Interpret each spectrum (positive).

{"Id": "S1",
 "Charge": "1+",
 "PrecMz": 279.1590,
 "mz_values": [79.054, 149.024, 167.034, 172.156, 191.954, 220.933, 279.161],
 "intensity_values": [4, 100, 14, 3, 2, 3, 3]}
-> Likely formula C16H22O4 ([M+H]+, ion C16H23O4+). Class: Benzene and substituted derivatives. RT 0.1 min.
Peak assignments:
79.054: C6H7+
149.024: C8H5O3+ (C8H18O lost)
167.034: C8H7O4+ (C8H16 lost)
279.161: C16H23O4+ (precursor)
Candidates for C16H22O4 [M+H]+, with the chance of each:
0.34 Diisobutyl phthalate, CC(C)COC(=O)c1ccccc1C(=O)OCC(C)C
0.05 Dibutyl phthalate, CCCCOC(=O)c1ccccc1C(=O)OCCCC
0.04 Octyl hydrogen phthalate, CCCCCCCCOC(=O)c1ccccc1C(=O)O
0.57 other

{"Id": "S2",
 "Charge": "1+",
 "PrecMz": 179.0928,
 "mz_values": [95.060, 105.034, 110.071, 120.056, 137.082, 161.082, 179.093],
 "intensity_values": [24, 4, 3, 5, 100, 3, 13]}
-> The ion is C8H11N4O+. RT 0.2 min.
Peak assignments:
95.060: C5H7N2+ (C3H4N2O lost)
120.056: C6H6N3+ (C2H5NO lost)
137.082: C6H9N4+ (C2H2O lost)
179.093: C8H11N4O+ (precursor)

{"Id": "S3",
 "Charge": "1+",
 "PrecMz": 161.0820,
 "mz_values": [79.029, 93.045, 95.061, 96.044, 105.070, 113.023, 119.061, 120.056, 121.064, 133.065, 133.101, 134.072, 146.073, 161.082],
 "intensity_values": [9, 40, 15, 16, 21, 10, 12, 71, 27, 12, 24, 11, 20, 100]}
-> The ion is C8H9N4+. RT 0.3 min.
Peak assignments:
79.029: C4H3N2+ (C4H6N2 lost)
93.045: C5H5N2+ (C3H4N2 lost)
95.061: C5H7N2+ (C3H2N2 lost)
119.061: C7H7N2+ (CH2N2 lost)
120.056: C6H6N3+ (C2H3N lost)
121.064: C6H7N3+•
134.072: C7H8N3+ (HCN lost)
161.082: C8H9N4+ (precursor)

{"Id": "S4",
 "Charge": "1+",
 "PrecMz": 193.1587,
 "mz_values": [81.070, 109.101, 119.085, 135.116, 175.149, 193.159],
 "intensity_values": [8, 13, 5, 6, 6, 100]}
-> The ion is C13H21O+. RT 0.4 min.
Peak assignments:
81.070: C6H9+ (C7H12O lost)
109.101: C8H13+ (C5H8O lost)
119.085: C9H11+ (C4H10O lost)
135.116: C10H15+ (C3H6O lost)
175.149: C13H19+ (H2O lost)
193.159: C13H21O+ (precursor)

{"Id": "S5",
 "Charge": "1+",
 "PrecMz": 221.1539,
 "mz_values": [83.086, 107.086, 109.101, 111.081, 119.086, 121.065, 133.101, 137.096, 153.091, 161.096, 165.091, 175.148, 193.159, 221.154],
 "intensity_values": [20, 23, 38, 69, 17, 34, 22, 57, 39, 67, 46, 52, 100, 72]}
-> The ion is C14H21O2+. RT 0.4 min.
Peak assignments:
83.086: C6H11+ (C8H10O2 lost)
107.086: C8H11+ (C6H10O2 lost)
109.101: C8H13+ (C6H8O2 lost)
111.081: C7H11O+ (C7H10O lost)
119.086: C9H11+ (C5H10O2 lost)
121.065: C8H9O+ (C6H12O lost)
133.101: C10H13+ (C4H8O2 lost)
137.096: C9H13O+ (C5H8O lost)
153.091: C9H13O2+ (C5H8 lost)
161.096: C11H13O+ (C3H8O lost)
165.091: C10H13O2+ (C4H8 lost)
175.148: C13H19+ (CH2O2 lost)
193.159: C13H21O+ (CO lost)
221.154: C14H21O2+ (precursor)

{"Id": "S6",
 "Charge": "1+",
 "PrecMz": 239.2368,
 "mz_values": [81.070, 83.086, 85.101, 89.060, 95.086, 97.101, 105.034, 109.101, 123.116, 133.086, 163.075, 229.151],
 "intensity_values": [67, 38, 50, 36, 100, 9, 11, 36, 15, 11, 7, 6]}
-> The ion is C16H31O+. Class: Fatty Acyls. RT 0.5 min.
Peak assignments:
81.070: C6H9+ (C10H22O lost)
83.086: C6H11+ (C10H20O lost)
85.101: C6H13+ (C10H18O lost)
95.086: C7H11+ (C9H20O lost)
97.101: C7H13+ (C9H18O lost)
109.101: C8H13+ (C8H18O lost)
123.116: C9H15+ (C7H16O lost)

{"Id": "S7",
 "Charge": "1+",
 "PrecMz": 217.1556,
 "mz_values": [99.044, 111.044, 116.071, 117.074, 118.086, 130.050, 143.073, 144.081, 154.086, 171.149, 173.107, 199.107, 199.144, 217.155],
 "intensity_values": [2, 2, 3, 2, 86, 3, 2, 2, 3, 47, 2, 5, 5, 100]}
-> Likely formula C10H20N2O3 ([M+H]+, ion C10H21N2O3+). RT 0.5 min.
Peak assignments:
118.086: C5H12NO2+ (C5H9NO lost)
171.149: C9H19N2O+ (CH2O2 lost)
199.144: C10H19N2O2+ (H2O lost)
217.155: C10H21N2O3+ (precursor)

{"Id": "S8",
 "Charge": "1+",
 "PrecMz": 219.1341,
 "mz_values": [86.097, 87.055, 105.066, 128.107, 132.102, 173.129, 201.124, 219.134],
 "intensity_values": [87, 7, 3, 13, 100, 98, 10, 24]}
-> C9H18N2O4, seen as [M+H]+. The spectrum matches Serylleucine, CC(C)CC(NC(=O)C(N)CO)C(=O)O (MSI level 2). Isomers are not excluded. RT 0.5 min.
Peak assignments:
86.097: C5H12N+ (C4H7NO4 lost)
87.055: C3H7N2O+ (C6H12O3 lost)
132.102: C6H14NO2+ (C3H5NO2 lost)
173.129: C8H17N2O2+ (CH2O2 lost)
201.124: C9H17N2O3+ (H2O lost)
219.134: C9H19N2O4+ (precursor)

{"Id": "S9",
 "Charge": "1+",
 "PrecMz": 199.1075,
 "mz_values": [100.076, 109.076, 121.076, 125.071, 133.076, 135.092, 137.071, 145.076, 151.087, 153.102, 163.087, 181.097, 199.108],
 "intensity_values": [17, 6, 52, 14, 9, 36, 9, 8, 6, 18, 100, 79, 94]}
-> Likely formula C9H14N2O3 ([M+H]+, ion C9H15N2O3+). Class: Diazines. RT 0.5 min.
Peak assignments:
100.076: C5H10NO+ (C4H5NO2 lost)
109.076: C6H9N2+ (C3H6O3 lost)
121.076: C7H9N2+ (C2H6O3 lost)
125.071: C6H9N2O+ (C3H6O2 lost)
133.076: C8H9N2+ (CH6O3 lost)
135.092: C8H11N2+ (CH2O2 + H2O lost)
137.071: C7H9N2O+ (C2H6O2 lost)
145.076: C9H9N2+ (3 H2O lost)
151.087: C8H11N2O+ (CH4O2 lost)
153.102: C8H13N2O+ (CH2O2 lost)
163.087: C9H11N2O+ (2 H2O lost)
181.097: C9H13N2O2+ (H2O lost)
199.108: C9H15N2O3+ (precursor)
Candidates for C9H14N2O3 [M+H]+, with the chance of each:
0.26 2-Methyl-3-(2',3',4'-trihydroxybutyl)pyrazine, Cc1nccnc1CC(O)C(O)CO
0.22 4-(6-methylpyrazin-2-yl)butane-1,2,3-triol, Cc1cncc(CC(O)C(O)CO)n1
0.52 other

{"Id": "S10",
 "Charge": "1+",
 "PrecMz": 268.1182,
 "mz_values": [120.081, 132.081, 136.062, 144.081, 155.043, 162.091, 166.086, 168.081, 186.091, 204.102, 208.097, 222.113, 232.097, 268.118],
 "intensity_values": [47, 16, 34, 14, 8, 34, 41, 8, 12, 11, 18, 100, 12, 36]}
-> Likely formula C13H17NO5 ([M+H]+, ion C13H18NO5+). RT 0.6 min.
Peak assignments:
120.081: C8H10N+ (C5H8O5 lost)
132.081: C9H10N+ (C4H8O5 lost)
144.081: C10H10N+ (C3H8O5 lost)
162.091: C10H12NO+ (C3H6O4 lost)
166.086: C9H12NO2+ (C4H6O3 lost)
168.081: C12H10N+ (CH8O5 lost)
186.091: C12H12NO+ (CH6O4 lost)
204.102: C12H14NO2+ (CH2O2 + H2O lost)
208.097: C11H14NO3+ (C2H4O2 lost)
222.113: C12H16NO3+ (CH2O2 lost)
232.097: C13H14NO3+ (2 H2O lost)
268.118: C13H18NO5+ (precursor)

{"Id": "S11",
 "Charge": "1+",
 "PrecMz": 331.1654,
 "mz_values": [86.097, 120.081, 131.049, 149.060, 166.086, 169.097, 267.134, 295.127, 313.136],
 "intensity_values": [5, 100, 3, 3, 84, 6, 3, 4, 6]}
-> The ion is C18H23N2O4+. Class: Carboxylic acids and derivatives. RT 0.6 min.
Peak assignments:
86.097: C5H12N+
120.081: C8H10N+
166.086: C9H12NO2+ (C9H11NO2 lost)
169.097: C8H13N2O2+ (C10H10O2 lost)

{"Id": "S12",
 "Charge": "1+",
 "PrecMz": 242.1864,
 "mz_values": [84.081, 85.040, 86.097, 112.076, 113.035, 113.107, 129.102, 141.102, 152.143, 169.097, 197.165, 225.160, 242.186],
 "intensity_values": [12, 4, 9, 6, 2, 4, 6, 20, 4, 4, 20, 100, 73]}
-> Likely formula C12H23N3O2 ([M+H]+, ion C12H24N3O2+). RT 0.6 min.
Peak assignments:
84.081: C5H10N+ (C7H14N2O2 lost)
85.040: C3H5N2O+ (C9H19NO lost)
86.097: C5H12N+ (C7H12N2O2 lost)
112.076: C6H10NO+ (C6H14N2O lost)
113.107: C6H13N2+ (C6H11NO2 lost)
129.102: C6H13N2O+ (C6H11NO lost)
141.102: C7H13N2O+ (C5H11NO lost)
197.165: C11H21N2O+ (CH3NO lost)
225.160: C12H21N2O2+ (NH3 lost)
242.186: C12H24N3O2+ (precursor)
Candidates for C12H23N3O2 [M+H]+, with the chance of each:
0.40 3-(4-aminobutyl)-6-(2-methylpropyl)piperazine-2,5-dione, CC(C)CC1NC(=O)C(CCCCN)NC1=O
0.10 3-(4-aminobutyl)-6-[(2S)-butan-2-yl]piperazine-2,5-dione, CCC(C)C1NC(=O)C(CCCCN)NC1=O (in silico)
0.50 other

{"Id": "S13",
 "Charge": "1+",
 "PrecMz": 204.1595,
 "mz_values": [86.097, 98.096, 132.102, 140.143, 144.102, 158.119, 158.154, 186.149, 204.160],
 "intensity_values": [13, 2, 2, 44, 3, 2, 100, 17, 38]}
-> Likely formula C10H21NO3 ([M+H]+, ion C10H22NO3+). Class: Carboxylic acids and derivatives. RT 0.6 min.
Peak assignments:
86.097: C5H12N+ (C5H10O3 lost)
140.143: C9H18N+ (CH2O2 + H2O lost)
158.154: C9H20NO+ (CH2O2 lost)
186.149: C10H20NO2+ (H2O lost)
204.160: C10H22NO3+ (precursor)
Candidates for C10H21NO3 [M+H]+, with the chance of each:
0.21 2-(2-hydroxybutylamino)-4-methylpentanoic acid, CCC(O)CNC(CC(C)C)C(=O)O
0.16 2-(3-hydroxybutan-2-ylamino)-4-methylpentanoic acid, CC(C)CC(NC(C)C(C)O)C(=O)O
0.63 other

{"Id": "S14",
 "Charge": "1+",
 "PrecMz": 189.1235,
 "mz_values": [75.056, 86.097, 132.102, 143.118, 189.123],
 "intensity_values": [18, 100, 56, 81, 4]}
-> Likely formula C8H16N2O3 ([M+H]+, ion C8H17N2O3+). Class: Carboxylic acids and derivatives. RT 0.6 min.
Peak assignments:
75.056: C2H7N2O+ (C6H10O2 lost)
86.097: C5H12N+ (C3H5NO3 lost)
132.102: C6H14NO2+ (C2H3NO lost)
143.118: C7H15N2O+ (CH2O2 lost)
189.123: C8H17N2O3+ (precursor)
Candidates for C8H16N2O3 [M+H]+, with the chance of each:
0.16 Gly-Ile, CCC(C)C(NC(=O)CN)C(=O)O
0.12 Gly-Leu, CC(C)CC(NC(=O)CN)C(=O)O
0.72 other

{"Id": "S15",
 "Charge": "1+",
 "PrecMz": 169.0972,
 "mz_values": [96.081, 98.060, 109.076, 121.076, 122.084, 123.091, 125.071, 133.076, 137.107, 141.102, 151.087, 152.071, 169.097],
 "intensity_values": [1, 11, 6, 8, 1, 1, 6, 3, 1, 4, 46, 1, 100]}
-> The ion is C8H13N2O2+. RT 0.6 min.
Peak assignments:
98.060: C5H8NO+ (C3H5NO lost)
109.076: C6H9N2+ (C2H4O2 lost)
121.076: C7H9N2+ (CH4O2 lost)
125.071: C6H9N2O+ (C2H4O lost)
133.076: C8H9N2+ (2 H2O lost)
141.102: C7H13N2O+ (CO lost)
151.087: C8H11N2O+ (H2O lost)
169.097: C8H13N2O2+ (precursor)

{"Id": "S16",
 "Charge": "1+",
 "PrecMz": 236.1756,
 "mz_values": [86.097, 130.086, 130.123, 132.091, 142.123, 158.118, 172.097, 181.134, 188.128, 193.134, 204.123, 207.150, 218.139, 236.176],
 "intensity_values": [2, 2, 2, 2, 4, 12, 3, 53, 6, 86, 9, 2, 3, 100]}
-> Likely formula C13H21N3O ([M+H]+, ion C13H22N3O+). RT 0.6 min.
Peak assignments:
142.123: C8H16NO+ (C5H6N2 lost)
181.134: C10H17N2O+ (C3H5N lost)
193.134: C11H17N2O+ (C2H5N lost)
236.176: C13H22N3O+ (precursor)

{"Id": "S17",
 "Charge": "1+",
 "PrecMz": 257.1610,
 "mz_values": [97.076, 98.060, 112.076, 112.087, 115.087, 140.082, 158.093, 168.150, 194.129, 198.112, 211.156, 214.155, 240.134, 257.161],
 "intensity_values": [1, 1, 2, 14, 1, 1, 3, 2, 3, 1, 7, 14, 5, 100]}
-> Likely formula C11H20N4O3 ([M+H]+, ion C11H21N4O3+). Class: Carboxylic acids and derivatives. RT 0.6 min.
Peak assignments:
97.076: C5H9N2+ (C6H12N2O3 lost)
98.060: C5H8NO+ (C6H13N3O2 lost)
112.076: C6H10NO+ (C5H11N3O2 lost)
112.087: C5H10N3+ (C6H11NO3 lost)
115.087: C5H11N2O+ (C6H10N2O2 lost)
140.082: C6H10N3O+ (C5H11NO2 lost)
158.093: C6H12N3O2+ (C5H9NO lost)
168.150: C9H18N3+ (C2H3NO3 lost)
194.129: C10H16N3O+ (CH5NO2 lost)
198.112: C10H16NO3+ (CH5N3 lost)
211.156: C10H19N4O+ (CH2O2 lost)
214.155: C10H20N3O2+ (HNCO lost)
240.134: C11H18N3O3+ (NH3 lost)
257.161: C11H21N4O3+ (precursor)

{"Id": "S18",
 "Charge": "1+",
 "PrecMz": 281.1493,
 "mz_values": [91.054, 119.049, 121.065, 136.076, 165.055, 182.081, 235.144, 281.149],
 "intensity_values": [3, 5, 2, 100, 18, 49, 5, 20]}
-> The ion is C14H21N2O4+. RT 0.6 min.
Peak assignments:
119.049: C8H7O+ (C6H14N2O3 lost)
136.076: C8H10NO+ (C6H11NO3 lost)
165.055: C9H9O3+ (C5H12N2O lost)
182.081: C9H12NO3+ (C5H9NO lost)
235.144: C13H19N2O2+ (CH2O2 lost)
281.149: C14H21N2O4+ (precursor)

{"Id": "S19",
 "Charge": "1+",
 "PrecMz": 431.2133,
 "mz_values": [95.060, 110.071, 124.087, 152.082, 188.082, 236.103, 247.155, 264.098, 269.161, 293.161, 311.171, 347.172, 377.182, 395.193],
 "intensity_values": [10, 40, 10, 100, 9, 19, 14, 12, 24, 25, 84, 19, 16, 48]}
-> Likely formula C18H30N4O8 ([M+H]+, ion C18H31N4O8+). Class: Carboxylic acids and derivatives. RT 0.6 min.
Peak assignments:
95.060: C5H7N2+
110.071: C5H8N3+
124.087: C6H10N3+
152.082: C7H10N3O+
188.082: C10H10N3O+
236.103: C11H14N3O3+ (C7H17NO5 lost)
264.098: C14H16O5+•
269.161: C12H21N4O3+ (C6H10O5 lost)
377.182: C18H25N4O5+ (3 H2O lost)
395.193: C18H27N4O6+ (2 H2O lost)
Candidates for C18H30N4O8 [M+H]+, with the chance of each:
0.10 CC(C)CC(NC(=O)C(Cc1c[nH]cn1)NCC1(O)OC(CO)C(O)C1O)C(=O)O (in silico)
0.06 CC(C)CC(NC(=O)C(Cc1cnc[nH]1)NC1OC(CO)C(O)C(O)C1O)C(=O)O
0.84 other

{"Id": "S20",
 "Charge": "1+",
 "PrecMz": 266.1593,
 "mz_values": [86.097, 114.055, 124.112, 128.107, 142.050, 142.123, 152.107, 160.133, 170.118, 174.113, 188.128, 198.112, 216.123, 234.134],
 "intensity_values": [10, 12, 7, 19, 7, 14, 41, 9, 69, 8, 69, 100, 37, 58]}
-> Tentative composition C11H24NO6+. RT 0.6 min.
Peak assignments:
86.097: C5H12N+ (C6H12O6 lost)
114.055: C5H8NO2+ (C6H16O4 lost)
124.112: C8H14N+ (C3H10O6 lost)
128.107: C7H14NO+ (C4H10O5 lost)
142.050: C6H8NO3+ (C5H16O3 lost)
142.123: C8H16NO+ (C3H8O5 lost)
152.107: C9H14NO+ (C2H10O5 lost)
160.133: C8H18NO2+ (C3H6O4 lost)
170.118: C9H16NO2+ (C2H8O4 lost)
174.113: C8H16NO3+ (C3H8O3 lost)
188.128: C9H18NO3+ (C2H6O3 lost)
198.112: C10H16NO3+ (CH8O3 lost)
216.123: C10H18NO4+ (CH6O2 lost)
234.134: C10H20NO5+ (CH4O lost)

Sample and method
Species: Amycolatopsis
Instrument: Q-Exactive
Preparation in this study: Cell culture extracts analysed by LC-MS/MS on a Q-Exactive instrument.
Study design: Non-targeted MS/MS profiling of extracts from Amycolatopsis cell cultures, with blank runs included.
Method: Q-Exactive LC-MS/MS
Material: cell culture extract
Title: Amycolatopsis Extracts
Tags: Amycolatopsis, LC-MS/MS, extracts
